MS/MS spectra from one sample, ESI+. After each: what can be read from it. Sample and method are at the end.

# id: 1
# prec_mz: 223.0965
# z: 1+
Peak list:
223.097 : 1.00 precursor
177.091 : 0.26 C11H13O2+ (loss of CH2O2)
205.086 : 0.16 C12H13O3+ (loss of H2O)
163.075 : 0.15 C10H11O2+ (loss of C2H4O2)
177.055 : 0.11 C10H9O3+ (loss of C2H6O)
135.081 : 0.09 C9H11O+ (loss of C3H4O3)
149.096 : 0.09 C10H13O+ (loss of C2H2O3)
149.060 : 0.08 C9H9O2+ (loss of C3H6O2)
195.102 : 0.08 C11H15O3+ (loss of CO)
195.080 : 0.08
195.117 : 0.07
195.066 : 0.07 C10H11O4+ (loss of C2H4)
205.013 : 0.07
205.050 : 0.06
181.086 : 0.06 C10H13O3+ (loss of C2H2O)
167.086 : 0.06
159.081 : 0.05 C11H11O+ (loss of CH2O2 + H2O)
163.039 : 0.05 C9H7O3+ (loss of C3H8O)
121.065 : 0.04 C8H9O+
131.086 : 0.04 C10H11+ (loss of C2H4O4)
208.088 : 0.04
107.086 : 0.03 C8H11+
181.050 : 0.03 C9H9O4+ (loss of C3H6)
135.044 : 0.03 C8H7O2+ (loss of C4H8O2)
151.076 : 0.03 C9H11O2+ (loss of C3H4O2)
179.107 : 0.03 C11H15O2+ (loss of CO2)
181.101 : 0.03
133.065 : 0.03 C9H9O+ (loss of C3H6O3)
-> Composition C12H15O4+; not identified further. Eluted at 5.7 min.

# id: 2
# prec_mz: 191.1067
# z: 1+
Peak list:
191.107 : 1.00 precursor
145.101 : 0.17 C11H13+ (loss of CH2O2)
173.096 : 0.11 C12H13O+ (loss of H2O)
163.075 : 0.10 C10H11O2+ (loss of C2H4)
163.112 : 0.08 C11H15O+ (loss of CO)
131.086 : 0.07 C10H11+ (loss of C2H4O2)
149.096 : 0.06 C10H13O+ (loss of C2H2O)
135.081 : 0.05 C9H11O+ (loss of C3H4O)
145.065 : 0.05 C10H9O+ (loss of C2H6O)
173.060 : 0.05
117.070 : 0.04 C9H9+ (loss of C3H6O2)
149.060 : 0.03 C9H9O2+ (loss of C3H6)
119.086 : 0.03 C9H11+ (loss of C3H4O2)
121.065 : 0.03 C8H9O+ (loss of C4H6O)
105.070 : 0.03 C8H9+ (loss of C4H6O2)
163.039 : 0.03
147.081 : 0.03 C10H11O+ (loss of C2H4O)
107.086 : 0.03 C8H11+ (loss of C4H4O2)
135.044 : 0.02 C8H7O2+ (loss of C4H8)
147.117 : 0.02 C11H15+ (loss of CO2)
91.055 : 0.02 C7H7+
121.101 : 0.02 C9H13+ (loss of C3H2O2)
131.049 : 0.01 C9H7O+ (loss of C3H8O)
135.117 : 0.01 C10H15+ (loss of C2O2)
176.084 : 0.01
93.070 : 0.01 C7H9+ (loss of C5H6O2)
158.073 : 0.01
107.050 : 0.01 C7H7O+ (loss of C5H8O)
-> Composition C12H15O2+; not identified further. Eluted at 6.3 min.

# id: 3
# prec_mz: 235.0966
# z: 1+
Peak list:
235.096 : 1.00 precursor
189.091 : 0.25 C12H13O2+ (loss of CH2O2)
175.076 : 0.14 C11H11O2+ (loss of C2H4O2)
217.086 : 0.12 C13H13O3+ (loss of H2O)
161.096 : 0.11 C11H13O+ (loss of C2H2O3)
207.102 : 0.09 C12H15O3+ (loss of CO)
147.080 : 0.09 C10H11O+ (loss of C3H4O3)
189.055 : 0.08 C11H9O3+ (loss of C2H6O)
193.086 : 0.08 C11H13O3+ (loss of C2H2O)
175.112 : 0.08
189.127 : 0.07
217.050 : 0.07
217.122 : 0.06
179.107 : 0.05 C11H15O2+ (loss of C2O2)
207.066 : 0.05 C11H11O4+ (loss of C2H4)
165.091 : 0.04 C10H13O2+ (loss of C3H2O2)
161.060 : 0.04 C10H9O2+ (loss of C3H6O2)
171.080 : 0.04 C12H11O+ (loss of CH2O2 + H2O)
143.086 : 0.03 C11H11+ (loss of C2H4O4)
119.086 : 0.03 C9H11+
191.107 : 0.03 C12H15O2+ (loss of CO2)
133.065 : 0.03 C9H9O+
145.101 : 0.03 C11H13+ (loss of C2H2O4)
175.039 : 0.03 C10H7O3+ (loss of C3H8O)
147.117 : 0.03 C11H15+ (loss of C2O4)
133.102 : 0.03 C10H13+
151.075 : 0.03 C9H11O2+ (loss of C4H4O2)
193.049 : 0.03 C10H9O4+ (loss of C3H6)
-> Composition C13H15O4+; not identified further. Eluted at 6.3 min.

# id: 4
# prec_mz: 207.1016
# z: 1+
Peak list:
207.102 : 1.00 precursor
161.096 : 0.20 C11H13O+ (loss of CH2O2)
189.091 : 0.13 C12H13O2+ (loss of H2O)
147.081 : 0.09 C10H11O+ (loss of C2H4O2)
179.107 : 0.07 C11H15O2+ (loss of CO)
133.101 : 0.07 C10H13+ (loss of C2H2O3)
119.086 : 0.06 C9H11+ (loss of C3H4O3)
179.071 : 0.06 C10H11O3+ (loss of C2H4)
161.060 : 0.06
165.091 : 0.05 C10H13O2+ (loss of C2H2O)
189.055 : 0.04
105.070 : 0.03 C8H9+
133.065 : 0.03 C9H9O+ (loss of C3H6O2)
143.086 : 0.03 C11H11+ (loss of CH2O2 + H2O)
165.055 : 0.03
137.060 : 0.02
192.094 : 0.02
163.075 : 0.02
163.112 : 0.02
147.117 : 0.02
107.086 : 0.02 C8H11+
151.075 : 0.02 C9H11O2+ (loss of C3H4O)
135.081 : 0.02 C9H11O+ (loss of C3H4O2)
147.044 : 0.02
137.096 : 0.02
109.065 : 0.02 C7H9O+ (loss of C5H6O2)
179.034 : 0.02
189.127 : 0.02
-> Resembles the [M+H]+ spectrum of Terrecyclic Acid (C=C1C(=O)CC2C3CCC(C(=O)O)C12CC3(C)C, m/z 249.1485); the precursor differs by -C3H6. Likely C12H14O3, observed as [M+H]+. The formula is firmer than the structure. Eluted at 6.5 min.

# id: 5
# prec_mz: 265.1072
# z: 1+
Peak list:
265.107 : 1.00 precursor
219.102 : 0.22 C13H15O3+ (loss of CH2O2)
247.097 : 0.13 C14H15O4+ (loss of H2O)
205.086 : 0.11 C12H13O3+ (loss of C2H4O2)
201.091 : 0.09 C13H13O2+ (loss of CH2O2 + H2O)
219.066 : 0.09 C12H11O4+ (loss of C2H6O)
237.091 : 0.07
177.091 : 0.07 C11H13O2+ (loss of C3H4O3)
205.050 : 0.07 C11H9O4+ (loss of C3H8O)
191.107 : 0.06 C12H15O2+ (loss of C2H2O3)
191.071 : 0.06 C11H11O3+ (loss of C3H6O2)
237.128 : 0.06
237.112 : 0.06 C13H17O4+ (loss of CO)
173.096 : 0.05 C12H13O+ (loss of C2H4O4)
247.132 : 0.05
159.081 : 0.05 C11H11O+
247.060 : 0.04
161.096 : 0.04 C11H13O+
163.076 : 0.04 C10H11O2+
175.112 : 0.04 C12H15O+ (loss of C2H2O4)
237.055 : 0.04
209.096 : 0.03
229.086 : 0.03 C14H13O3+ (loss of 2 H2O)
247.111 : 0.03
145.101 : 0.03 C11H13+
175.076 : 0.03 C11H11O2+ (loss of C3H6O3)
223.112 : 0.03
149.096 : 0.03 C10H13O+
-> Composition C14H17O5+; not identified further. Eluted at 6.3 min.

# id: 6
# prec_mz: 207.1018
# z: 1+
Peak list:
207.102 : 1.00 precursor
161.096 : 0.23 C11H13O+ (loss of CH2O2)
189.091 : 0.13 C12H13O2+ (loss of H2O)
147.081 : 0.11 C10H11O+ (loss of C2H4O2)
161.060 : 0.09 C10H9O2+ (loss of C2H6O)
179.071 : 0.08 C10H11O3+ (loss of C2H4)
179.107 : 0.07 C11H15O2+ (loss of CO)
133.101 : 0.07 C10H13+ (loss of C2H2O3)
189.055 : 0.07
164.071 : 0.06
119.086 : 0.06 C9H11+ (loss of C3H4O3)
165.091 : 0.06 C10H13O2+ (loss of C2H2O)
133.065 : 0.05 C9H9O+ (loss of C3H6O2)
165.066 : 0.04
105.070 : 0.04 C8H9+
137.060 : 0.03 C8H9O2+ (loss of C4H6O)
165.055 : 0.03 C9H9O3+ (loss of C3H6)
147.044 : 0.03 C9H7O2+ (loss of C3H8O)
151.076 : 0.03 C9H11O2+ (loss of C3H4O)
179.034 : 0.03
107.086 : 0.03 C8H11+
143.086 : 0.03 C11H11+ (loss of CH2O2 + H2O)
151.039 : 0.03 C8H7O3+ (loss of C4H8)
163.076 : 0.03 C10H11O2+ (loss of C2H4O)
147.100 : 0.02
192.094 : 0.02
135.081 : 0.02 C9H11O+ (loss of C3H4O2)
145.101 : 0.02 C11H13+ (loss of CH2O3)
-> Composition C12H15O3+; not identified further. Eluted at 6.2 min.

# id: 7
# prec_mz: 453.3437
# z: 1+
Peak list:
453.343 : 1.00 precursor
209.165 : 0.21 C12H21N2O+
435.334 : 0.20 C24H43N4O3+ (loss of H2O)
210.149 : 0.17 C12H20NO2+
100.113 : 0.13 C6H14N+
336.228 : 0.07
226.191 : 0.07
303.339 : 0.06
326.280 : 0.05 C18H36N3O2+
219.267 : 0.05
182.154 : 0.04 C11H20NO+
435.035 : 0.04
417.321 : 0.03
435.075 : 0.02
407.075 : 0.02
228.159 : 0.02
139.086 : 0.02
135.080 : 0.02 C9H11O+
391.138 : 0.02
109.065 : 0.02 C7H9O+
165.091 : 0.02 C10H13O2+
335.244 : 0.01 C18H31N4O2+
69.034 : 0.01 C4H5O+
227.070 : 0.01
281.082 : 0.01
407.144 : 0.01
435.109 : 0.01
175.076 : 0.01 C11H11O2+
-> Composition C24H45N4O4+; not identified further. Likely class: Lactams. Eluted at 6.4 min.

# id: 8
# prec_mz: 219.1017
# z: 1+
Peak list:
219.102 : 1.00 precursor
173.096 : 0.24 C12H13O+ (loss of CH2O2)
191.070 : 0.13 C11H11O3+ (loss of C2H4)
191.107 : 0.13 C12H15O2+ (loss of CO)
159.081 : 0.12 C11H11O+ (loss of C2H4O2)
201.091 : 0.12 C13H13O2+ (loss of H2O)
173.060 : 0.11 C11H9O2+ (loss of C2H6O)
145.101 : 0.09 C11H13+ (loss of C2H2O3)
177.091 : 0.09 C11H13O2+ (loss of C2H2O)
201.055 : 0.08
145.065 : 0.06 C10H9O+ (loss of C3H6O2)
191.034 : 0.06
131.086 : 0.05 C10H11+ (loss of C3H4O3)
163.075 : 0.05 C10H11O2+ (loss of C3H4O)
177.055 : 0.04 C10H9O3+ (loss of C3H6)
149.096 : 0.04 C10H13O+ (loss of C3H2O2)
175.112 : 0.04 C12H15O+ (loss of CO2)
147.081 : 0.04 C10H11O+ (loss of C3H4O2)
175.075 : 0.04 C11H11O2+ (loss of C2H4O)
135.081 : 0.04 C9H11O+ (loss of C4H4O2)
149.060 : 0.04 C9H9O2+ (loss of C4H6O)
159.117 : 0.03
119.086 : 0.03 C9H11+
163.039 : 0.03 C9H7O3+ (loss of C4H8)
203.143 : 0.03
163.112 : 0.02 C11H15O+ (loss of C2O2)
105.070 : 0.02 C8H9+
117.070 : 0.02 C9H9+
-> Composition C13H15O3+; not identified further. Eluted at 5.6 min.

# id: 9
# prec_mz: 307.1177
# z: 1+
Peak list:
307.118 : 1.00 precursor
261.113 : 0.22 C15H17O4+ (loss of CH2O2)
261.076 : 0.14 C14H13O5+ (loss of C2H6O)
243.102 : 0.13
289.108 : 0.12 C16H17O5+ (loss of H2O)
215.107 : 0.12 C14H15O2+ (loss of C2H4O4)
247.097 : 0.10 C14H15O4+ (loss of C2H4O2)
219.066 : 0.10 C12H11O4+ (loss of C4H8O2)
289.124 : 0.09
279.065 : 0.09
215.070 : 0.08 C13H11O3+ (loss of C3H8O3)
247.060 : 0.08
289.084 : 0.08
201.091 : 0.08 C13H13O2+
261.041 : 0.08
289.070 : 0.07
219.102 : 0.07 C13H15O3+ (loss of C3H4O3)
233.081 : 0.07 C13H13O4+ (loss of C3H6O2)
173.096 : 0.07 C12H13O+
261.089 : 0.07
187.075 : 0.07 C12H11O2+
263.055 : 0.07 C13H11O6+ (loss of C3H8)
279.100 : 0.06
235.076 : 0.06 C16H11O2+ (loss of H8O4)
229.086 : 0.06 C14H13O3+ (loss of C2H6O3)
233.118 : 0.06 C14H17O3+ (loss of C2H2O3)
191.071 : 0.06 C11H11O3+
175.076 : 0.06 C11H11O2+
-> Composition C16H19O6+; not identified further. Eluted at 5.7 min.

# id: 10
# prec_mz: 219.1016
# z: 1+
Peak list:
219.102 : 1.00 precursor
173.096 : 0.19 C12H13O+ (loss of CH2O2)
191.107 : 0.11 C12H15O2+ (loss of CO)
159.081 : 0.11 C11H11O+ (loss of C2H4O2)
201.091 : 0.10 C13H13O2+ (loss of H2O)
145.101 : 0.09 C11H13+ (loss of C2H2O3)
191.070 : 0.09 C11H11O3+ (loss of C2H4)
177.091 : 0.07 C11H13O2+ (loss of C2H2O)
201.055 : 0.07
159.117 : 0.06
173.060 : 0.06 C11H9O2+ (loss of C2H6O)
163.075 : 0.04 C10H11O2+ (loss of C3H4O)
145.065 : 0.04 C10H9O+ (loss of C3H6O2)
177.055 : 0.04 C10H9O3+ (loss of C3H6)
173.133 : 0.04
131.086 : 0.04 C10H11+ (loss of C3H4O3)
175.112 : 0.03 C12H15O+ (loss of CO2)
149.096 : 0.03 C10H13O+ (loss of C3H2O2)
163.112 : 0.03 C11H15O+ (loss of C2O2)
135.081 : 0.03 C9H11O+ (loss of C4H4O2)
149.060 : 0.03 C9H9O2+ (loss of C4H6O)
119.086 : 0.03 C9H11+
201.127 : 0.02
175.076 : 0.02 C11H11O2+ (loss of C2H4O)
147.081 : 0.02 C10H11O+ (loss of C3H4O2)
117.070 : 0.02 C9H9+
191.034 : 0.02
157.101 : 0.02 C12H13+ (loss of CH2O3)
-> Composition C13H15O3+; not identified further. Possibly an in-source product of scan 5. Eluted at 6.4 min.

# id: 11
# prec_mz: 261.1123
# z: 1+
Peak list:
261.112 : 1.00 precursor
215.107 : 0.23 C14H15O2+ (loss of CH2O2)
243.102 : 0.12 C15H15O3+ (loss of H2O)
201.091 : 0.12 C13H13O2+ (loss of C2H4O2)
173.096 : 0.10 C12H13O+ (loss of C3H4O3)
215.070 : 0.10 C13H11O3+ (loss of C2H6O)
187.112 : 0.10 C13H15O+ (loss of C2H2O3)
233.117 : 0.09 C14H17O3+ (loss of CO)
219.102 : 0.07 C13H15O3+ (loss of C2H2O)
243.065 : 0.06
233.081 : 0.06
159.081 : 0.05 C11H11O+
187.076 : 0.05 C12H11O2+ (loss of C3H6O2)
145.101 : 0.04 C11H13+
243.138 : 0.04
197.096 : 0.04 C14H13O+ (loss of CH2O2 + H2O)
173.060 : 0.04 C11H9O2+ (loss of C4H8O2)
201.055 : 0.04 C12H9O3+ (loss of C3H8O)
189.091 : 0.03 C12H13O2+ (loss of C3H4O2)
201.128 : 0.03
191.071 : 0.03 C11H11O3+ (loss of C4H6O)
217.086 : 0.03 C13H13O3+ (loss of C2H4O)
219.066 : 0.03 C12H11O4+ (loss of C3H6)
217.123 : 0.03 C14H17O2+ (loss of CO2)
233.044 : 0.03
215.143 : 0.03
171.117 : 0.03 C13H15+ (loss of C2H2O4)
143.085 : 0.03 C11H11+
-> Composition C15H17O4+; not identified further. Eluted at 6.6 min.

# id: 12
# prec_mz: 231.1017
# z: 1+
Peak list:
231.102 : 1.00 precursor
185.096 : 0.18 C13H13O+ (loss of CH2O2)
203.107 : 0.14 C13H15O2+ (loss of CO)
203.071 : 0.12 C12H11O3+ (loss of C2H4)
213.091 : 0.10 C14H13O2+ (loss of H2O)
189.091 : 0.09 C12H13O2+ (loss of C2H2O)
157.101 : 0.08 C12H13+ (loss of C2H2O3)
185.060 : 0.06 C12H9O2+ (loss of C2H6O)
213.055 : 0.06
171.081 : 0.06 C12H11O+ (loss of C2H4O2)
175.076 : 0.06 C11H11O2+ (loss of C3H4O)
175.112 : 0.05 C12H15O+ (loss of C2O2)
161.096 : 0.05 C11H13O+ (loss of C3H2O2)
143.086 : 0.05 C11H11+ (loss of C3H4O3)
159.044 : 0.04 C10H7O2+ (loss of C4H8O)
187.112 : 0.04 C13H15O+ (loss of CO2)
203.034 : 0.04
185.133 : 0.04
189.055 : 0.04 C11H9O3+ (loss of C3H6)
159.081 : 0.04 C11H11O+ (loss of C3H4O2)
187.076 : 0.03 C12H11O2+ (loss of C2H4O)
171.117 : 0.03
159.117 : 0.03 C12H15+ (loss of C2O3)
161.060 : 0.03 C10H9O2+ (loss of C4H6O)
187.039 : 0.03 C11H7O3+ (loss of C3H8)
147.081 : 0.03 C10H11O+ (loss of C4H4O2)
213.127 : 0.03
157.065 : 0.03 C11H9O+ (loss of C3H6O2)
-> Composition C14H15O3+; not identified further. Eluted at 6.0 min.

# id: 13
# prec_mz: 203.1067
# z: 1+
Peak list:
203.107 : 1.00 precursor
157.101 : 0.15 C12H13+ (loss of CH2O2)
175.112 : 0.15 C12H15O+ (loss of CO)
175.076 : 0.12 C11H11O2+ (loss of C2H4)
161.096 : 0.10 C11H13O+ (loss of C2H2O)
185.096 : 0.09 C13H13O+ (loss of H2O)
147.081 : 0.06 C10H11O+ (loss of C3H4O)
143.086 : 0.05 C11H11+ (loss of C2H4O2)
185.060 : 0.04
119.086 : 0.04 C9H11+ (loss of C4H4O2)
131.086 : 0.04 C10H11+ (loss of C3H4O2)
159.117 : 0.04 C12H15+ (loss of CO2)
129.070 : 0.04 C10H9+ (loss of C3H6O2)
161.060 : 0.03 C10H9O2+ (loss of C3H6)
147.117 : 0.03 C11H15+ (loss of C2O2)
157.065 : 0.03 C11H9O+ (loss of C2H6O)
133.101 : 0.03 C10H13+ (loss of C3H2O2)
159.081 : 0.03 C11H11O+ (loss of C2H4O)
175.039 : 0.03
105.070 : 0.02 C8H9+ (loss of C5H6O2)
188.083 : 0.02 C12H12O2+•
142.078 : 0.02 C11H10+•
133.065 : 0.02 C9H9O+ (loss of C4H6O)
147.044 : 0.02 C9H7O2+ (loss of C4H8)
91.055 : 0.02 C7H7+
185.132 : 0.01
117.070 : 0.01 C9H9+ (loss of C4H6O2)
160.089 : 0.01
-> Composition C13H15O2+; not identified further. Eluted at 6.6 min.

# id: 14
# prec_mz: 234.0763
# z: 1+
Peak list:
234.076 : 1.00 precursor
162.092 : 0.09 C10H12NO+ (loss of C2O3)
190.086 : 0.07 C11H12NO2+ (loss of CO2)
188.070 : 0.05 C11H10NO2+ (loss of CH2O2)
216.065 : 0.05 C12H10NO3+ (loss of H2O)
206.081 : 0.04 C11H12NO3+ (loss of CO)
206.117 : 0.03
216.101 : 0.02
188.107 : 0.02
160.076 : 0.02 C10H10NO+ (loss of C2H2O3)
174.055 : 0.02 C10H8NO2+ (loss of C2H4O2)
171.044 : 0.02 C11H7O2+ (loss of CH5NO2)
216.076 : 0.01
188.079 : 0.01
192.065 : 0.01 C10H10NO3+ (loss of C2H2O)
188.115 : 0.01
178.086 : 0.01 C10H12NO2+ (loss of C2O2)
147.068 : 0.01 C9H9NO+•
174.091 : 0.01
206.044 : 0.01
192.102 : 0.01
174.099 : 0.01
160.084 : 0.01
216.138 : 0.01
160.112 : 0.01
189.079 : 0.01
206.090 : 0.01
164.071 : 0.01 C9H10NO2+ (loss of C3H2O2)
-> Composition C12H12NO4+; not identified further. Eluted at 5.6 min.

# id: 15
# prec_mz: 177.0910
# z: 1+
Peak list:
177.091 : 1.00 precursor
131.086 : 0.15 C10H11+ (loss of CH2O2)
149.096 : 0.15 C10H13O+ (loss of CO)
159.081 : 0.11 C11H11O+ (loss of H2O)
149.060 : 0.09 C9H9O2+ (loss of C2H4)
135.081 : 0.07 C9H11O+ (loss of C2H2O)
121.065 : 0.06 C8H9O+ (loss of C3H4O)
105.070 : 0.05 C8H9+ (loss of C3H4O2)
93.070 : 0.04 C7H9+ (loss of C4H4O2)
121.102 : 0.04 C9H13+ (loss of C2O2)
133.101 : 0.03 C10H13+ (loss of CO2)
107.086 : 0.03 C8H11+ (loss of C3H2O2)
91.055 : 0.03 C7H7+ (loss of C4H6O2)
159.044 : 0.02
117.070 : 0.02 C9H9+ (loss of C2H4O2)
135.044 : 0.02 C8H7O2+ (loss of C3H6)
131.049 : 0.02 C9H7O+ (loss of C2H6O)
133.065 : 0.02 C9H9O+ (loss of C2H4O)
159.117 : 0.02
107.050 : 0.02 C7H7O+ (loss of C4H6O)
103.055 : 0.01 C8H7+ (loss of C3H6O2)
79.055 : 0.01 C6H7+ (loss of C5H6O2)
95.050 : 0.01 C6H7O+ (loss of C5H6O)
149.023 : 0.01
162.068 : 0.01
69.034 : 0.01 C4H5O+
121.029 : 0.01 C7H5O2+ (loss of C4H8)
119.086 : 0.01 C9H11+ (loss of C2H2O2)
-> Composition C11H13O2+; not identified further. Eluted at 5.8 min.

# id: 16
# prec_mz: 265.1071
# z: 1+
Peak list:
265.107 : 1.00 precursor
219.102 : 0.26 C13H15O3+ (loss of CH2O2)
247.097 : 0.14
205.086 : 0.12 C12H13O3+ (loss of C2H4O2)
219.066 : 0.12 C12H11O4+ (loss of C2H6O)
247.109 : 0.12
177.091 : 0.10 C11H13O2+ (loss of C3H4O3)
201.091 : 0.10 C13H13O2+ (loss of CH2O2 + H2O)
237.091 : 0.08
191.070 : 0.08 C11H11O3+ (loss of C3H6O2)
191.107 : 0.07 C12H15O2+ (loss of C2H2O3)
173.096 : 0.07 C12H13O+ (loss of C2H4O4)
205.050 : 0.07 C11H9O4+ (loss of C3H8O)
159.080 : 0.06 C11H11O+
247.060 : 0.06
175.076 : 0.05 C11H11O2+ (loss of C3H6O3)
177.055 : 0.05 C10H9O3+ (loss of C4H8O2)
163.076 : 0.05 C10H11O2+
237.054 : 0.05
209.097 : 0.04
237.112 : 0.04 C13H17O4+ (loss of CO)
229.087 : 0.04 C14H13O3+ (loss of 2 H2O)
205.098 : 0.04
237.127 : 0.04
223.097 : 0.03 C12H15O4+ (loss of C2H2O)
161.096 : 0.03 C11H13O+
219.114 : 0.03
221.117 : 0.03 C13H17O3+ (loss of CO2)
-> Composition C14H17O5+; not identified further. Eluted at 5.9 min.

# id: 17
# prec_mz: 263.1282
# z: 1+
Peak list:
263.128 : 1.00 precursor
217.086 : 0.27 C13H13O3+ (loss of C2H6O)
217.123 : 0.21 C14H17O2+ (loss of CH2O2)
245.117 : 0.16
189.091 : 0.14 C12H13O2+ (loss of C3H6O2)
203.107 : 0.12 C13H15O2+ (loss of C2H4O2)
245.081 : 0.12
203.071 : 0.11 C12H11O3+ (loss of C3H8O)
235.097 : 0.10 C13H15O4+ (loss of C2H4)
175.076 : 0.09 C11H11O2+ (loss of C4H8O2)
175.112 : 0.08 C12H15O+ (loss of C3H4O3)
199.112 : 0.08 C14H15O+ (loss of CH2O2 + H2O)
161.096 : 0.07 C11H13O+
173.096 : 0.07 C12H13O+ (loss of C3H6O3)
217.050 : 0.06
221.081 : 0.06 C12H13O4+ (loss of C3H6)
189.127 : 0.05 C13H17O+ (loss of C2H2O3)
235.133 : 0.05 C14H19O3+ (loss of CO)
235.111 : 0.05
245.045 : 0.05
189.054 : 0.05 C11H9O3+ (loss of C4H10O)
199.076 : 0.05 C13H11O2+ (loss of C2H8O2)
157.101 : 0.05 C12H13+
147.081 : 0.04 C10H11O+
171.117 : 0.04 C13H15+ (loss of C2H4O4)
145.101 : 0.04 C11H13+
163.076 : 0.04 C10H11O2+
171.081 : 0.04 C12H11O+ (loss of C3H8O3)
-> Composition C15H19O4+; not identified further. Eluted at 6.5 min.

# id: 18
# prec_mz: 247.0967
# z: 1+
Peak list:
247.096 : 1.00 precursor
201.091 : 0.24 C13H13O2+ (loss of CH2O2)
229.086 : 0.13 C14H13O3+ (loss of H2O)
173.096 : 0.12 C12H13O+ (loss of C2H2O3)
219.102 : 0.11 C13H15O3+ (loss of CO)
187.075 : 0.11 C12H11O2+ (loss of C2H4O2)
201.055 : 0.09 C12H9O3+ (loss of C2H6O)
159.081 : 0.09 C11H11O+ (loss of C3H4O3)
219.066 : 0.09 C12H11O4+ (loss of C2H4)
205.086 : 0.08 C12H13O3+ (loss of C2H2O)
201.128 : 0.07
187.112 : 0.07
229.050 : 0.07
229.122 : 0.06
173.060 : 0.05 C11H9O2+ (loss of C3H6O2)
145.101 : 0.05 C11H13+
203.107 : 0.04 C13H15O2+ (loss of CO2)
145.065 : 0.04 C10H9O+
191.070 : 0.04 C11H11O3+ (loss of C3H4O)
177.091 : 0.04 C11H13O2+ (loss of C3H2O2)
219.029 : 0.04
203.071 : 0.04 C12H11O3+ (loss of C2H4O)
205.050 : 0.03 C11H9O4+ (loss of C3H6)
175.075 : 0.03 C11H11O2+ (loss of C3H4O2)
157.101 : 0.03 C12H13+ (loss of C2H2O4)
175.112 : 0.03 C12H15O+ (loss of C2O3)
191.107 : 0.03 C12H15O2+ (loss of C2O2)
131.086 : 0.03 C10H11+
-> Composition C14H15O4+; not identified further. Eluted at 6.0 min.

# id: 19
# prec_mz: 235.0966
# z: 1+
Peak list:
235.096 : 1.00 precursor
189.091 : 0.28 C12H13O2+ (loss of CH2O2)
175.076 : 0.16 C11H11O2+ (loss of C2H4O2)
217.086 : 0.15 C13H13O3+ (loss of H2O)
161.096 : 0.13 C11H13O+ (loss of C2H2O3)
189.055 : 0.10 C11H9O3+ (loss of C2H6O)
207.102 : 0.10 C12H15O3+ (loss of CO)
147.081 : 0.08 C10H11O+ (loss of C3H4O3)
217.050 : 0.07
161.060 : 0.07 C10H9O2+ (loss of C3H6O2)
207.066 : 0.07 C11H11O4+ (loss of C2H4)
193.086 : 0.06 C11H13O3+ (loss of C2H2O)
179.107 : 0.06 C11H15O2+ (loss of C2O2)
145.101 : 0.05 C11H13+ (loss of C2H2O4)
193.050 : 0.04 C10H9O4+ (loss of C3H6)
175.039 : 0.04 C10H7O3+ (loss of C3H8O)
171.081 : 0.04 C12H11O+ (loss of CH2O2 + H2O)
191.071 : 0.04 C11H11O3+ (loss of C2H4O)
175.112 : 0.03
143.086 : 0.03 C11H11+ (loss of C2H4O4)
133.065 : 0.03 C9H9O+
191.106 : 0.03
163.095 : 0.03
189.127 : 0.03
163.075 : 0.03 C10H11O2+ (loss of C3H4O2)
217.123 : 0.03
133.102 : 0.03 C10H13+
119.086 : 0.03 C9H11+
-> Composition C13H15O4+; not identified further. Eluted at 5.6 min.

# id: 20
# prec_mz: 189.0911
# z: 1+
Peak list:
189.091 : 1.00 precursor
161.096 : 0.20 C11H13O+ (loss of CO)
143.086 : 0.10 C11H11+ (loss of CH2O2)
161.060 : 0.10 C10H9O2+ (loss of C2H4)
133.101 : 0.08 C10H13+ (loss of C2O2)
147.081 : 0.07 C10H11O+ (loss of C2H2O)
171.081 : 0.07 C12H11O+ (loss of H2O)
105.070 : 0.06 C8H9+ (loss of C4H4O2)
133.065 : 0.05 C9H9O+ (loss of C3H4O)
145.101 : 0.05 C11H13+ (loss of CO2)
119.086 : 0.04 C9H11+ (loss of C3H2O2)
174.068 : 0.03 C11H10O2+•
117.070 : 0.02 C9H9+ (loss of C3H4O2)
171.044 : 0.02
129.070 : 0.02 C10H9+ (loss of C2H4O2)
171.117 : 0.02
145.065 : 0.02 C10H9O+ (loss of C2H4O)
161.132 : 0.01
147.117 : 0.01
128.062 : 0.01
91.055 : 0.01 C7H7+ (loss of C5H6O2)
146.073 : 0.01
115.054 : 0.01 C9H7+ (loss of C3H6O2)
130.078 : 0.01
174.104 : 0.01
147.044 : 0.01 C9H7O2+ (loss of C3H6)
119.049 : 0.01 C8H7O+ (loss of C4H6O)
131.086 : 0.01 C10H11+ (loss of C2H2O2)
-> Composition C12H13O2+; not identified further. Eluted at 6.0 min.

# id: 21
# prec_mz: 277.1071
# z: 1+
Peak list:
277.107 : 1.00 precursor
231.102 : 0.26 C14H15O3+ (loss of CH2O2)
231.065 : 0.17 C13H11O4+ (loss of C2H6O)
217.086 : 0.15 C13H13O3+ (loss of C2H4O2)
259.097 : 0.14 C15H15O4+ (loss of H2O)
203.070 : 0.11 C12H11O3+ (loss of C3H6O2)
189.091 : 0.10 C12H13O2+ (loss of C3H4O3)
203.107 : 0.09 C13H15O2+ (loss of C2H2O3)
213.091 : 0.09 C14H13O2+ (loss of CH2O2 + H2O)
259.024 : 0.09
217.050 : 0.08 C12H9O4+ (loss of C3H8O)
259.073 : 0.07
259.058 : 0.07
249.112 : 0.07 C14H17O4+ (loss of CO)
231.114 : 0.06
185.096 : 0.06 C13H13O+ (loss of C2H4O4)
187.076 : 0.06 C12H11O2+ (loss of C3H6O3)
231.077 : 0.06
189.055 : 0.06 C11H9O3+ (loss of C4H8O2)
175.075 : 0.06 C11H11O2+
231.030 : 0.05
235.097 : 0.05 C13H15O4+ (loss of C2H2O)
249.077 : 0.05 C13H13O5+ (loss of C2H4)
161.096 : 0.05 C11H13O+
259.109 : 0.05
187.112 : 0.05 C13H15O+ (loss of C2H2O4)
233.117 : 0.05
233.081 : 0.05 C13H13O4+ (loss of C2H4O)
-> Composition C15H17O5+; not identified further. Eluted at 5.6 min.

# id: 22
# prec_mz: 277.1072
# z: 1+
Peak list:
277.107 : 1.00 precursor
231.102 : 0.20 C14H15O3+ (loss of CH2O2)
259.096 : 0.11
217.086 : 0.09 C13H13O3+ (loss of C2H4O2)
189.091 : 0.08 C12H13O2+ (loss of C3H4O3)
203.107 : 0.07 C13H15O2+ (loss of C2H2O3)
231.065 : 0.07 C13H11O4+ (loss of C2H6O)
213.091 : 0.07 C14H13O2+ (loss of CH2O2 + H2O)
203.070 : 0.05 C12H11O3+ (loss of C3H6O2)
259.060 : 0.05
231.138 : 0.05
259.132 : 0.05
217.050 : 0.05 C12H9O4+ (loss of C3H8O)
217.123 : 0.05
249.112 : 0.04 C14H17O4+ (loss of CO)
185.096 : 0.04 C13H13O+ (loss of C2H4O4)
173.096 : 0.04 C12H13O+
175.076 : 0.04 C11H11O2+
233.117 : 0.03
159.081 : 0.03 C11H11O+
235.097 : 0.03 C13H15O4+ (loss of C2H2O)
161.096 : 0.03 C11H13O+
187.112 : 0.03 C13H15O+ (loss of C2H2O4)
157.102 : 0.03 C12H13+
189.055 : 0.03 C11H9O3+ (loss of C4H8O2)
215.106 : 0.03
207.102 : 0.03 C12H15O3+ (loss of C3H2O2)
171.080 : 0.03 C12H11O+
-> Composition C15H17O5+; not identified further. Eluted at 6.2 min.

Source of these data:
MS platform: Orbitrap QExactive HF
Study design: Interlaboratory comparison of LC-MS/MS analysis of marine dissolved organic matter and algal extracts. Samples include algal extract, a marine DOM mixture, and their mixtures at different ratios, with blanks and QC.
Preparation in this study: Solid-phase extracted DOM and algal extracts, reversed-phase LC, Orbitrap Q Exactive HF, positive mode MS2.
Run type: standard
Material: Suwannee River NOM reference standard
Project: DOM Interlab-LCMS 2021 - lab15
Keywords: DOM, Interlab Study
